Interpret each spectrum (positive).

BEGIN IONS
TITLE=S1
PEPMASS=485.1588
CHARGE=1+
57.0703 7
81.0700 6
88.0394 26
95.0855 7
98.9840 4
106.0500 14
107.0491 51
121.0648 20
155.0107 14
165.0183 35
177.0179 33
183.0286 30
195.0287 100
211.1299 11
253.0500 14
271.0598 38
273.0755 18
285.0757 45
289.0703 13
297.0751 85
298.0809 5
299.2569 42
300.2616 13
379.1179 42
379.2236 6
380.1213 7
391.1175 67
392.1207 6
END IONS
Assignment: C29H25O7+; most likely C29H24O7 as [M+H]+. No structure assigned. Class: Diarylheptanoids. (p = 0.97). RT 5.8 min.
Peaks: 391.1175 C23H19O6+ (C6H6O lost) | 379.1179 C22H19O6+ | 297.0751 C17H13O5+ | 289.0703 C15H13O6+ | 285.0757 C16H13O5+ | 273.0755 C15H13O5+ | 271.0598 C15H11O5+ | 253.0500 C15H9O4+ | 195.0287 C9H7O5+ | 183.0286 C8H7O5+ | 177.0179 C9H5O4+ | 165.0183 C8H5O4+ | 121.0648 C8H9O+ | 107.0491 C7H7O+ | 95.0855 C7H11+ | 81.0700 C6H9+ | 57.0703 C4H9+

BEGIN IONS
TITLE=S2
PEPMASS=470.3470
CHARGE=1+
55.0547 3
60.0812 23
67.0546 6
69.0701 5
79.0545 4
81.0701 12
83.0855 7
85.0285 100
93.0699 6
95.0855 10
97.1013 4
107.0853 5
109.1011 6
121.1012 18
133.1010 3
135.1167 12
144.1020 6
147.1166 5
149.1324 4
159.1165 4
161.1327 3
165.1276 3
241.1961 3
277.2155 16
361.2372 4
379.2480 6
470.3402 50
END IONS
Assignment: CAR 19:2;O2, C26H47NO6, [M+H]+; acylcarnitine by its class-specific fragments. The places of the oxygens and of any double bond are not determined. RT 5.9 min.
Peaks: 277.2155 C18H29O2+ | 149.1324 C11H17+ | 147.1166 C11H15+ | 144.1020 C7H14NO2+ | 135.1167 C10H15+ | 121.1012 C9H13+ | 109.1011 C8H13+ | 107.0853 C8H11+ | 95.0855 C7H11+ | 93.0699 C7H9+ | 85.0285 C4H5O2+ | 83.0855 C6H11+ | 81.0701 C6H9+ | 69.0701 C5H9+ | 67.0546 C5H7+ | 60.0812 C3H10N+

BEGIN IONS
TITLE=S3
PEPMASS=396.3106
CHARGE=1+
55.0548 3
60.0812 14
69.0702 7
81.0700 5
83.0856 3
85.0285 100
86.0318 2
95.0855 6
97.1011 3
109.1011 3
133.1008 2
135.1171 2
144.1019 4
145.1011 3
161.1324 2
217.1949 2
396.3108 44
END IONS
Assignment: Ion formula C23H42NO4+; adduct and structure open. Class: Fatty Acyls. (p = 1.00). RT 5.9 min.
Peaks: 396.3108 C23H42NO4+ (precursor) | 95.0855 C7H11+ | 85.0285 C4H5O2+ | 81.0700 C6H9+ | 69.0702 C5H9+ | 60.0812 C3H10N+

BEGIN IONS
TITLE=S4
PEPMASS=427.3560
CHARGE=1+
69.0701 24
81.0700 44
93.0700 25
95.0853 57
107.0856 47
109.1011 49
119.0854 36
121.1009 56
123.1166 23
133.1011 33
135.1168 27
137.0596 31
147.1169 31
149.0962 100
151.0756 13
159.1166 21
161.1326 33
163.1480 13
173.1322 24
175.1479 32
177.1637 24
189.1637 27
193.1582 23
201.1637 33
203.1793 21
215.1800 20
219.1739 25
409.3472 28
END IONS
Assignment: Ion formula C29H47O2+; adduct and structure open. (p = 0.97). RT 5.9 min.
Peaks: 409.3472 C29H45O+ (H2O lost) | 219.1739 C15H23O+ | 215.1800 C16H23+ | 203.1793 C15H23+ | 201.1637 C15H21+ | 193.1582 C13H21O+ | 189.1637 C14H21+ | 177.1637 C13H21+ | 175.1479 C13H19+ | 173.1322 C13H17+ | 163.1480 C12H19+ | 161.1326 C12H17+ | 159.1166 C12H15+ | 151.0756 C9H11O2+ | 149.0962 C10H13O+ | 147.1169 C11H15+ | 137.0596 C8H9O2+ | 135.1168 C10H15+ | 133.1011 C10H13+ | 123.1166 C9H15+ | 121.1009 C9H13+ | 119.0854 C9H11+ | 109.1011 C8H13+ | 107.0856 C8H11+ | 95.0853 C7H11+ | 93.0700 C7H9+ | 81.0700 C6H9+ | 69.0701 C5H9+

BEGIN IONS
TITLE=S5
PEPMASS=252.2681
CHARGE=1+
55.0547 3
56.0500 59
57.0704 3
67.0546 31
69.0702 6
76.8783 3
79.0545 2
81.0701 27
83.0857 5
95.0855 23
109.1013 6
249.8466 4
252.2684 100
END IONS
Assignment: Ion formula C17H34N+; adduct and structure open. (p = 0.99). RT 5.9 min.
Peaks: 252.2684 C17H34N+ (precursor) | 109.1013 C8H13+ | 95.0855 C7H11+ | 83.0857 C6H11+ | 81.0701 C6H9+ | 79.0545 C6H7+ | 69.0702 C5H9+ | 67.0546 C5H7+ | 57.0704 C4H9+ | 56.0500 C3H6N+ | 55.0547 C4H7+

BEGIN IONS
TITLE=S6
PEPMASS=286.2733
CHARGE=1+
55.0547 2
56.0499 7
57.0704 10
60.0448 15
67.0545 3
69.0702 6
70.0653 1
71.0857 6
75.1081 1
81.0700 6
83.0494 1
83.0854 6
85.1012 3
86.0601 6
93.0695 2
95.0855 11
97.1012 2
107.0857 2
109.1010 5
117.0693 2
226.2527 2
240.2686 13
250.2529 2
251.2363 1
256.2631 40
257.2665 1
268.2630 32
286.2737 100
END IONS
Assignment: Ion formula C17H36NO2+; adduct and structure open. Class: Organooxygen compounds. (p = 1.00). RT 5.9 min.
Peaks: 286.2737 C17H36NO2+ (precursor) | 268.2630 C17H34NO+ (H2O lost) | 256.2631 C16H34NO+ (CH2O lost) | 250.2529 C17H32N+ (2 H2O lost) | 240.2686 C16H34N+ (CH2O2 lost) | 226.2527 C15H32N+ (C2H4O2 lost) | 109.1010 C8H13+ | 97.1012 C7H13+ | 95.0855 C7H11+ | 93.0695 C7H9+ | 86.0601 C4H8NO+ | 85.1012 C6H13+ | 83.0854 C6H11+ | 81.0700 C6H9+ | 71.0857 C5H11+ | 69.0702 C5H9+ | 67.0545 C5H7+ | 60.0448 C2H6NO+ | 57.0704 C4H9+ | 56.0499 C3H6N+ | 55.0547 C4H7+

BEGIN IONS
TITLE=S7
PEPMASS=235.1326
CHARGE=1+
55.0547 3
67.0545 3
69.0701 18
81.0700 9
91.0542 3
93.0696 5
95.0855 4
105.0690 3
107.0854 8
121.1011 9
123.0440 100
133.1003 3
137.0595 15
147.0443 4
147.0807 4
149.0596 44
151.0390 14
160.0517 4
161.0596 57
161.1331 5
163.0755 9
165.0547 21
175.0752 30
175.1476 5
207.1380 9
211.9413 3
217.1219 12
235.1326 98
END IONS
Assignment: Ion formula C14H19O3+; adduct and structure open. (p = 1.00). RT 5.9 min.
Peaks: 235.1326 C14H19O3+ (precursor) | 217.1219 C14H17O2+ (H2O lost) | 207.1380 C13H19O2+ (CO lost) | 175.0752 C11H11O2+ (C3H8O lost) | 165.0547 C9H9O3+ (C5H10 lost) | 163.0755 C10H11O2+ (C4H8O lost) | 161.1331 C12H17+ (C2H2O3 lost) | 161.0596 C10H9O2+ (C4H10O lost) | 151.0390 C8H7O3+ (C6H12 lost) | 149.0596 C9H9O2+ (C5H10O lost) | 147.0443 C9H7O2+ (C5H12O lost) | 137.0595 C8H9O2+ (C6H10O lost) | 123.0440 C7H7O2+ | 121.1011 C9H13+ | 107.0854 C8H11+ | 93.0696 C7H9+ | 81.0700 C6H9+ | 69.0701 C5H9+

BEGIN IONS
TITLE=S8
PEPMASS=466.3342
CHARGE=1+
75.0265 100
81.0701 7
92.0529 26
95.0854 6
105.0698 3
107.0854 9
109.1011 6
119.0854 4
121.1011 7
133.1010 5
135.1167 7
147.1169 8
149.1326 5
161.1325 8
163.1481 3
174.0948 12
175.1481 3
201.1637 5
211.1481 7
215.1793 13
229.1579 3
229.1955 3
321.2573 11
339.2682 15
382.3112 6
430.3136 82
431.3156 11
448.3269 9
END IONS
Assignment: C27H48NO3S+; most likely C27H47NO3S as [M+H]+. No structure assigned. Class: Steroids and steroid derivatives. (p = 0.99). RT 6.0 min.
Possible structures for C27H47NO3S [M+H]+ (probability): CSCCNC(=O)CCC(C)C1CCC2C3CCC4CC(O)CCC4(C)C3CC(O)C12C 43% | CSCCNC(=O)CCC(C)C1CCC2C3C(O)CC4CC(O)CCC4(C)C3CCC12C 19% | other 38%
Peaks: 430.3136 C27H44NOS+ (2 H2O lost) | 382.3112 C26H40NO+ (CH8O2S lost) | 339.2682 C24H35O+ | 321.2573 C24H33+ | 215.1793 C16H23+ | 211.1481 C16H19+ | 201.1637 C15H21+ | 174.0948 C8H16NOS+ | 161.1325 C12H17+ | 149.1326 C11H17+ | 147.1169 C11H15+ | 135.1167 C10H15+ | 133.1010 C10H13+ | 121.1011 C9H13+ | 119.0854 C9H11+ | 109.1011 C8H13+ | 107.0854 C8H11+ | 95.0854 C7H11+ | 92.0529 C3H10NS+ | 81.0701 C6H9+ | 75.0265 C3H7S+

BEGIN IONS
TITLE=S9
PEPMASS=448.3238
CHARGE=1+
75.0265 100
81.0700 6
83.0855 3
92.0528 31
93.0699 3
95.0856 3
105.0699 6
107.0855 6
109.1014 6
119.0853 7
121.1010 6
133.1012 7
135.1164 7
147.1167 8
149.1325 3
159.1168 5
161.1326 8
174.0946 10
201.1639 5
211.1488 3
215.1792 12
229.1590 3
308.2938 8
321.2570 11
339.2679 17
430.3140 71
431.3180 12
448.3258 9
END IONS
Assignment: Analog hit: Met-CDCA | CSCCC(NC(=O)CCC(C)C1CCC2C3C(O)CC4CC(O)CCC4(C)C3CCC12C)C(=O)O | [M+H-H2O]+ | delta -58.0055 | -C2H2O2. (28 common, 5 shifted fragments) That gives C27H46NO2S+. The scaffold is a hypothesis. RT 6.0 min.
Peaks: 448.3258 C27H46NO2S+ (precursor) | 430.3140 C27H44NOS+ (H2O lost) | 339.2679 C24H35O+ | 321.2570 C24H33+ | 229.1590 C16H21O+ | 215.1792 C16H23+ | 211.1488 C16H19+ | 201.1639 C15H21+ | 174.0946 C8H16NOS+ | 161.1326 C12H17+ | 159.1168 C12H15+ | 149.1325 C11H17+ | 147.1167 C11H15+ | 135.1164 C10H15+ | 133.1012 C10H13+ | 121.1010 C9H13+ | 119.0853 C9H11+ | 109.1014 C8H13+ | 107.0855 C8H11+ | 95.0856 C7H11+ | 93.0699 C7H9+ | 92.0528 C3H10NS+ | 81.0700 C6H9+ | 75.0265 C3H7S+

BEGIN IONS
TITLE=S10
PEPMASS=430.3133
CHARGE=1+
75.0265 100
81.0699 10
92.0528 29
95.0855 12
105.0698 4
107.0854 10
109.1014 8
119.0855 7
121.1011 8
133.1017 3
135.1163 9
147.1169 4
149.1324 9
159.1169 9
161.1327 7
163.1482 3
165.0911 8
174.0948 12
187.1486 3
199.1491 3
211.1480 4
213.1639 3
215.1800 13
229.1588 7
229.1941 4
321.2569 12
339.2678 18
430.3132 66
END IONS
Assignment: Best ion formula, uncertain: C27H44NOS+. (p = 0.81). RT 6.0 min.
Peaks: 430.3132 C27H44NOS+ (precursor) | 339.2678 C24H35O+ (C3H9NS lost) | 321.2569 C24H33+ | 229.1588 C16H21O+ | 215.1800 C16H23+ | 211.1480 C16H19+ | 174.0948 C8H16NOS+ | 161.1327 C12H17+ | 159.1169 C12H15+ | 149.1324 C11H17+ | 135.1163 C10H15+ | 121.1011 C9H13+ | 119.0855 C9H11+ | 109.1014 C8H13+ | 107.0854 C8H11+ | 95.0855 C7H11+ | 92.0528 C3H10NS+ | 81.0699 C6H9+ | 75.0265 C3H7S+

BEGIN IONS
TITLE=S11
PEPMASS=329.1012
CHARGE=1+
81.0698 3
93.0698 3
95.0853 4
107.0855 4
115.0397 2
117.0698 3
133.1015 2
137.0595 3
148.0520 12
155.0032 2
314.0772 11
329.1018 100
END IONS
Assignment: C18H17O6+; most likely C18H16O6 as [M+H]+. No structure assigned. (p = 0.95). RT 6.0 min.
Possible structures for C18H16O6 [M+H]+ (probability): 3-(2,4-dimethoxyphenyl)-7-hydroxy-6-methoxychromen-4-one, COc1ccc(-c2coc3cc(O)c(OC)cc3c2=O)c(OC)c1 14% | Eriophorin b, COc1cc(O)c2c(=O)c(-c3ccc(O)c(C)c3OC)coc2c1 4% | other 82%
Peaks: 329.1018 C18H17O6+ (precursor) | 314.0772 C17H14O6+• | 148.0520 C9H8O2+• | 137.0595 C8H9O2+ | 133.1015 C10H13+ | 117.0698 C9H9+ | 115.0397 C5H7O3+ | 107.0855 C8H11+ | 95.0853 C7H11+ | 93.0698 C7H9+ | 81.0698 C6H9+

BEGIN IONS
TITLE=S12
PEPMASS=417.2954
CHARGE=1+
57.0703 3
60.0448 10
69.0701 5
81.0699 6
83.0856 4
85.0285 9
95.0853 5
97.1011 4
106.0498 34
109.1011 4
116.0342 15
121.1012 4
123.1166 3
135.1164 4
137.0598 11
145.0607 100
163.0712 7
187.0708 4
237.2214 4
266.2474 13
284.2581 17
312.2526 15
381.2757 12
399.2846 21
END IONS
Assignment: C21H41N2O6+; most likely C21H40N2O6 as [M+H]+. No structure assigned. Class: Carboxylic acids and derivatives. (p = 0.98). RT 6.0 min.
Possible structures for C21H40N2O6 [M+H]+ (probability): CCCCCCCCCCCCCC(O)CC(=O)NCC(=O)NC(CO)C(=O)O (in silico) 15% | CC(C)CCCCCCCCCCC(O)CC(=O)NCC(=O)NC(CO)C(=O)O (in silico) 6% | other 79%
Peaks: 399.2846 C21H39N2O5+ (H2O lost) | 381.2757 C21H37N2O4+ (2 H2O lost) | 312.2526 C18H34NO3+ | 284.2581 C17H34NO2+ | 266.2474 C17H32NO+ | 187.0708 C7H11N2O4+ | 163.0712 C5H11N2O4+ | 145.0607 C5H9N2O3+ | 137.0598 C8H9O2+ | 135.1164 C10H15+ | 116.0342 C4H6NO3+ | 109.1011 C8H13+ | 106.0498 C3H8NO3+ | 97.1011 C7H13+ | 95.0853 C7H11+ | 85.0285 C4H5O2+ | 81.0699 C6H9+ | 69.0701 C5H9+ | 60.0448 C2H6NO+

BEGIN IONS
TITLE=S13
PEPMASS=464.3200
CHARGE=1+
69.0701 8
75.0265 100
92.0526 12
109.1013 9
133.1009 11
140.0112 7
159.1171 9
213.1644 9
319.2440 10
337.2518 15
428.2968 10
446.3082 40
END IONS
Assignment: Ion formula C27H46NO3S+; adduct and structure open. Class: Steroids and steroid derivatives. (p = 0.92). RT 6.0 min.
Peaks: 446.3082 C27H44NO2S+ (H2O lost) | 428.2968 C27H42NOS+ (2 H2O lost) | 337.2518 C24H33O+ | 319.2440 C21H35S+ | 213.1644 C16H21+ | 159.1171 C12H15+ | 133.1009 C10H13+ | 109.1013 C8H13+ | 92.0526 C3H10NS+ | 75.0265 C3H7S+ | 69.0701 C5H9+

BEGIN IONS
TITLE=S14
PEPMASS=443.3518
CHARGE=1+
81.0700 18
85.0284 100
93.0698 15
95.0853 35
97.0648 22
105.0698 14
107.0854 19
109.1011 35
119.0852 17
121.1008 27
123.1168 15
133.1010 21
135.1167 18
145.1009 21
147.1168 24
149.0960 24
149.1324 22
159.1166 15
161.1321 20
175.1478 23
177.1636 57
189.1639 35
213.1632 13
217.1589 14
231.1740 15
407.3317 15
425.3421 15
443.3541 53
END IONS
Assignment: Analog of 22-Hydoxy-2-hopen-1-one (CC(C)(O)C1CCC2(C)C1CCC1(C)C2CCC2C3(C)C(=O)C=CC(C)(C)C3CCC21C); mass difference +1.9793, +O -CH2. (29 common, 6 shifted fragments) Formula C29H46O3, [M+H]+. The scaffold is a hypothesis. RT 6.1 min.
Peaks: 443.3541 C29H47O3+ (precursor) | 425.3421 C29H45O2+ (H2O lost) | 407.3317 C29H43O+ (2 H2O lost) | 217.1589 C15H21O+ | 213.1632 C16H21+ | 189.1639 C14H21+ | 177.1636 C13H21+ | 175.1478 C13H19+ | 161.1321 C12H17+ | 159.1166 C12H15+ | 149.1324 C11H17+ | 149.0960 C10H13O+ | 147.1168 C11H15+ | 145.1009 C11H13+ | 135.1167 C10H15+ | 133.1010 C10H13+ | 123.1168 C9H15+ | 121.1008 C9H13+ | 119.0852 C9H11+ | 109.1011 C8H13+ | 107.0854 C8H11+ | 105.0698 C8H9+ | 97.0648 C6H9O+ | 95.0853 C7H11+ | 93.0698 C7H9+ | 81.0700 C6H9+

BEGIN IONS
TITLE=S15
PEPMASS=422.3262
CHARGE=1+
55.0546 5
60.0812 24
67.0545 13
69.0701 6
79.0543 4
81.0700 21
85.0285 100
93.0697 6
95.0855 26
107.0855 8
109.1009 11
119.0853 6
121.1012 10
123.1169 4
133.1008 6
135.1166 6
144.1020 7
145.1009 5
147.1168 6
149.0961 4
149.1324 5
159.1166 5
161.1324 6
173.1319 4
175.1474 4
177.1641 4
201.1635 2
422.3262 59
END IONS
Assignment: Fragments are those of a acylcarnitine. Mass fits CAR 18:3, C25H43NO4, as [M+H]+. The chain is known only by its carbons and double bonds. RT 6.1 min.
Peaks: 422.3262 C25H44NO4+ (precursor) | 175.1474 C13H19+ | 161.1324 C12H17+ | 159.1166 C12H15+ | 149.1324 C11H17+ | 149.0961 C10H13O+ | 147.1168 C11H15+ | 145.1009 C11H13+ | 144.1020 C7H14NO2+ | 135.1166 C10H15+ | 133.1008 C10H13+ | 123.1169 C9H15+ | 121.1012 C9H13+ | 119.0853 C9H11+ | 109.1009 C8H13+ | 107.0855 C8H11+ | 95.0855 C7H11+ | 93.0697 C7H9+ | 85.0285 C4H5O2+ | 81.0700 C6H9+ | 69.0701 C5H9+ | 67.0545 C5H7+ | 60.0812 C3H10N+ | 55.0546 C4H7+

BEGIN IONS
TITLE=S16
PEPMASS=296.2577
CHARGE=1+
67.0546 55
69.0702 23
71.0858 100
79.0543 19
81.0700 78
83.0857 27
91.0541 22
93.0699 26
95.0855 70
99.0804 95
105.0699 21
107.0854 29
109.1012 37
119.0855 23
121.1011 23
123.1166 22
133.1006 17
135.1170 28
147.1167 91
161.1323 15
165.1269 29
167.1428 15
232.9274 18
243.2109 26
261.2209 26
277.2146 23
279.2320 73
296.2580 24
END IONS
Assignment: Ion formula C18H34NO2+; adduct and structure open. (p = 0.99). RT 6.2 min.
Peaks: 296.2580 C18H34NO2+ (precursor) | 279.2320 C18H31O2+ (NH3 lost) | 261.2209 C18H29O+ (H2O + NH3 lost) | 243.2109 C18H27+ (2 H2O + NH3 lost) | 167.1428 C11H19O+ | 165.1269 C11H17O+ | 161.1323 C12H17+ | 147.1167 C11H15+ | 135.1170 C10H15+ | 133.1006 C10H13+ | 123.1166 C9H15+ | 121.1011 C9H13+ | 119.0855 C9H11+ | 109.1012 C8H13+ | 107.0854 C8H11+ | 105.0699 C8H9+ | 99.0804 C6H11O+ | 95.0855 C7H11+ | 93.0699 C7H9+ | 91.0541 C7H7+ | 83.0857 C6H11+ | 81.0700 C6H9+ | 79.0543 C6H7+ | 71.0858 C5H11+ | 69.0702 C5H9+ | 67.0546 C5H7+

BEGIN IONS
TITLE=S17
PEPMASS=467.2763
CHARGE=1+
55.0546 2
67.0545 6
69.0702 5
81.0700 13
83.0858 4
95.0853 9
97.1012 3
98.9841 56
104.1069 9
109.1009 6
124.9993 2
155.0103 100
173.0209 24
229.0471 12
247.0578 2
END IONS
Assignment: Ion formula C22H44O8P+; adduct and structure open. Class: Glycerophospholipids. (p = 0.99). RT 6.2 min.
Peaks: 229.0471 C6H14O7P+ | 173.0209 C3H10O6P+ | 155.0103 C3H8O5P+ | 109.1009 C8H13+ | 98.9841 H4O4P+ | 95.0853 C7H11+ | 83.0858 C6H11+ | 81.0700 C6H9+ | 69.0702 C5H9+ | 67.0545 C5H7+

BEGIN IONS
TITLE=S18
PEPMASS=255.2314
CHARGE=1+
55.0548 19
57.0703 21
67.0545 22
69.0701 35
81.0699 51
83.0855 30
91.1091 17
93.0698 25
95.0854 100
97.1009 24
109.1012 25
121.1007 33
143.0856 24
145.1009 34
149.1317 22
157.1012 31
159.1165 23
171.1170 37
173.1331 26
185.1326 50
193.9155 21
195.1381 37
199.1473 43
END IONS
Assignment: Ion formula C16H31O2+; adduct and structure open. (p = 1.00). RT 6.2 min.
Peaks: 121.1007 C9H13+ | 109.1012 C8H13+ | 97.1009 C7H13+ | 95.0854 C7H11+ | 93.0698 C7H9+ | 83.0855 C6H11+ | 81.0699 C6H9+ | 69.0701 C5H9+ | 67.0545 C5H7+ | 57.0703 C4H9+ | 55.0548 C4H7+

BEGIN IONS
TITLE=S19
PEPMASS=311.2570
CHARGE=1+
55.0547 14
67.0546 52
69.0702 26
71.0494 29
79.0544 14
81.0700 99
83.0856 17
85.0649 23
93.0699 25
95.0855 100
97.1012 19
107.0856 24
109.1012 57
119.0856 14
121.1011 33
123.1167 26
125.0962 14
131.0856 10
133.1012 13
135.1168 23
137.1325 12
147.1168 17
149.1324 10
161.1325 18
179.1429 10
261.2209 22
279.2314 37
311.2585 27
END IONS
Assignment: Ion formula C19H35O3+; adduct and structure open. Class: Fatty Acyls. (p = 1.00). RT 6.2 min.
Peaks: 311.2585 C19H35O3+ (precursor) | 279.2314 C18H31O2+ (CH4O lost) | 261.2209 C18H29O+ (CH6O2 lost) | 179.1429 C12H19O+ | 161.1325 C12H17+ | 149.1324 C11H17+ | 147.1168 C11H15+ | 137.1325 C10H17+ | 135.1168 C10H15+ | 133.1012 C10H13+ | 131.0856 C10H11+ | 125.0962 C8H13O+ | 123.1167 C9H15+ | 121.1011 C9H13+ | 119.0856 C9H11+ | 109.1012 C8H13+ | 107.0856 C8H11+ | 97.1012 C7H13+ | 95.0855 C7H11+ | 93.0699 C7H9+ | 85.0649 C5H9O+ | 83.0856 C6H11+ | 81.0700 C6H9+ | 79.0544 C6H7+ | 71.0494 C4H7O+ | 69.0702 C5H9+ | 67.0546 C5H7+ | 55.0547 C4H7+

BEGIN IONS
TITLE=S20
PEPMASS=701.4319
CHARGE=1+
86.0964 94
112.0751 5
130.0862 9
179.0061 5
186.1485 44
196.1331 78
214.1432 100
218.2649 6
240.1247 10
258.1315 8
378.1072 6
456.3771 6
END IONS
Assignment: C34H61N4O11+; most likely C34H57N3O11 as [M+NH4]+. No structure assigned. Class: Peptidomimetics. (p = 0.93). RT 6.2 min.
Possible structures for C34H57N3O11 [M+NH4]+ (probability): CCC(C(=O)O)C1C(=O)OC(C(C)C)C(=O)N(C)C(C(C)C)C(=O)OC(C(C)C)C(=O)N(C)C(C(C)C)C(=O)OC(C(C)C)C(=O)N1C (in silico) 6% | CC(C)C1OC(=O)C(C(C)C)N(C)C(=O)C(C(C)C)OC(=O)C(C(C)CC(=O)O)N(C)C(=O)C(C(C)C)OC(=O)C(C(C)C)N(C)C1=O (in silico) 4% | CCC(C(=O)O)C1OC(=O)C(C(C)C)N(C)C(=O)C(C(C)C)OC(=O)C(C(C)C)N(C)C(=O)C(C(C)C)OC(=O)C(C(C)C)N(C)C1=O (in silico) 3% | other 87%
Peaks: 378.1072 C20H16N3O5+ | 240.1247 C15H16N2O+• | 214.1432 C11H20NO3+ | 196.1331 C11H18NO2+ | 186.1485 C10H20NO2+ | 130.0862 C6H12NO2+ | 112.0751 C6H10NO+ | 86.0964 C5H12N+

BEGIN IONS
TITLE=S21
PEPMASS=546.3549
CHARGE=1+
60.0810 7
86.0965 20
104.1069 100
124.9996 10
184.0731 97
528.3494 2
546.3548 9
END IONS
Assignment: Lipid: LPC 20:3 (C28H52NO7P, [M+H]+). RT 6.3 min.
Peaks: 546.3548 C28H53NO7P+ (precursor) | 184.0731 C5H15NO4P+ | 124.9996 C2H6O4P+ | 104.1069 C5H14NO+ | 86.0965 C5H12N+ | 60.0810 C3H10N+

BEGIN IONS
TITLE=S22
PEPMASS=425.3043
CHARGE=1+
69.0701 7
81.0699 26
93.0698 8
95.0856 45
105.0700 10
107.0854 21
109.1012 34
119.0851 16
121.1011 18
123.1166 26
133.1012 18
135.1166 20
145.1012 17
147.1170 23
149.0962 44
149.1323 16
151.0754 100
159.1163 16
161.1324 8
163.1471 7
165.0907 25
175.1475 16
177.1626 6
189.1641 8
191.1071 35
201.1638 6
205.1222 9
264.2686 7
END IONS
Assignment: Ion formula C28H41O3+; adduct and structure open. Class: Prenol lipids. (p = 1.00). RT 6.3 min.
Peaks: 205.1222 C13H17O2+ | 201.1638 C15H21+ | 191.1071 C12H15O2+ | 189.1641 C14H21+ | 175.1475 C13H19+ | 165.0907 C10H13O2+ | 163.1471 C12H19+ | 161.1324 C12H17+ | 159.1163 C12H15+ | 151.0754 C9H11O2+ | 149.1323 C11H17+ | 149.0962 C10H13O+ | 147.1170 C11H15+ | 145.1012 C11H13+ | 135.1166 C10H15+ | 133.1012 C10H13+ | 123.1166 C9H15+ | 121.1011 C9H13+ | 119.0851 C9H11+ | 109.1012 C8H13+ | 107.0854 C8H11+ | 105.0700 C8H9+ | 95.0856 C7H11+ | 93.0698 C7H9+ | 81.0699 C6H9+ | 69.0701 C5H9+

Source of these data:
Source: Homo sapiens
MS platform: Q Exactive
Preparation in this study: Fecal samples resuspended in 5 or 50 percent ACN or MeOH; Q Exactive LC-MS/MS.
Sample: extract: 50% methanol; material: feces
Title: Fecal characterization test dataset
